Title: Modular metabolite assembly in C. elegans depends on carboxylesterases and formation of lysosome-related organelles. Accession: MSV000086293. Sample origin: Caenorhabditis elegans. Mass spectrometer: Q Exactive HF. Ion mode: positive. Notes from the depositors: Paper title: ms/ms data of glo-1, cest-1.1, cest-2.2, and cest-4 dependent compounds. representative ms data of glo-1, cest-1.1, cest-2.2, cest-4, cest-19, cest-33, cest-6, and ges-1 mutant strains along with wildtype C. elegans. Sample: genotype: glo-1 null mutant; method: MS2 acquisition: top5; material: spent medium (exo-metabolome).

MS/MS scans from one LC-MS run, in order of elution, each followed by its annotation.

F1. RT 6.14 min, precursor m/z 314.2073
Strong (above 30% of base peak): 155.1180 [C8H15N2O+] 169.1336 [C9H17N2O+] 201.1236 [C9H17N2O3+]
Medium (10-30%): 86.0970 [C5H12N+] 98.0969 [C6H12N+] 112.1124 [C7H14N+] 197.1287 [C10H17N2O2+]
Weak (below 10%): 56.0500 [C3H6N+] 58.0659 69.0705 72.0814 84.0814 88.0399 118.0866 121.0763 141.1387 [C8H17N2+] 144.1019 153.0483 155.0642 183.1130 242.0957
Which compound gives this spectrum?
Composition C15H28N3O4+; not identified further. Likely class: Carboxylic acids and derivatives. Confidence 0.99.

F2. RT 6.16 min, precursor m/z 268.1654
Strong (above 30% of base peak): 84.0814 [C5H10N+] 86.0970 [C5H12N+] 195.0765 [C9H11N2O3+] 219.1130 [C12H15N2O2+] 251.1391 [C13H19N2O3+] 268.1658 [C13H22N3O3+ (precursor)]
Medium (10-30%): 144.0810 [C10H10N+] 163.0504 236.1394 [C12H18N3O2+]
Weak (below 10%): 59.0318 69.0706 [C5H9+] 70.0658 [C4H8N+] 72.0815 75.0267 77.0426 91.0583 95.0606 98.0969 100.0760 112.1130 120.0810 135.0556 [C7H7N2O+] 136.0622 151.0504 [C7H7N2O2+] 151.0647 151.0755 [C9H11O2+] 153.0664 157.0793 167.0820 [C8H11N2O2+] 169.1339 181.1345 183.0766 [C8H11N2O3+] 183.0904 185.0921 [C8H13N2O3+] 223.0874
Best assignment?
Composition C13H22N3O3+; not identified further. Confidence 0.98.

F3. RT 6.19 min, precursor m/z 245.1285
Strong (above 30% of base peak): 185.1074 [C12H13N2+] 227.1180 [C14H15N2O+] 245.1285 [C14H17N2O2+ (precursor)]
Weak (below 10%): 91.0549 199.1230 227.0862
Which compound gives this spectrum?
C14H17N2O2+; most likely C14H16N2O2 as [M+H]+. No structure assigned. Confidence 0.99.
Possible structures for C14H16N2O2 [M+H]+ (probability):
- 5% 3-[2-(2-phenylethyl)-1H-imidazol-5-yl]propanoic acid, O=C(O)CCc1cnc(CCc2ccccc2)[nH]1
- 5% 3-(4-benzyl-5-methyl-1H-imidazol-2-yl)propanoic acid, Cc1[nH]c(CCC(=O)O)nc1Cc1ccccc1
- 90% none of these

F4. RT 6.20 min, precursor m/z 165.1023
Strong (above 30% of base peak): 165.1024 [C9H13N2O+ (precursor)]
Medium (10-30%): 80.0501 [C5H6N+] 98.0605 [C5H8NO+] 120.0810 [C8H10N+] 122.0966 [C8H12N+]
Weak (below 10%): 55.0550 [C4H7+] 68.0502 [C4H6N+] 69.0705 70.0658 [C4H8N+] 86.0970 94.0655 [C6H8N+] 95.0495 105.0704 [C8H9+] 109.0765 109.1016 120.0445 [C7H6NO+] 137.0710 [C7H9N2O+] 137.0961 137.1071 [C8H13N2+] 147.0919 [C9H11N2+] 148.0756 [C9H10NO+]
Identity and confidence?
Composition C9H13N2O+; not identified further. Confidence 0.99.

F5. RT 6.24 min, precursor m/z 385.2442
Strong (above 30% of base peak): 70.0658 [C4H8N+] 215.1391 [C10H19N2O3+]
Medium (10-30%): 86.0970 [C5H12N+] 127.0867 [C6H11N2O+] 155.0816 [C7H11N2O2+] 272.1604
Weak (below 10%): 72.0815 116.0708 143.1180 169.1336 [C9H17N2O+] 171.1127 [C8H15N2O2+] 226.1547 254.1516 255.1331 268.1658
Identity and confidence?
C18H33N4O5+; most likely C18H32N4O5 as [M+H]+. No structure assigned. Likely class: Polypeptides. Confidence 0.99.
Possible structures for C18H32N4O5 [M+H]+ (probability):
- 11% CC(C)CC(N)C(=O)NCC(=O)N1CCCC1C(=O)NC(C(=O)O)C(C)C (in silico)
- 9% CCC(C)C(N)C(=O)NCC(=O)N1CCCC1C(=O)NC(C(=O)O)C(C)C (in silico)
- 80% none of these
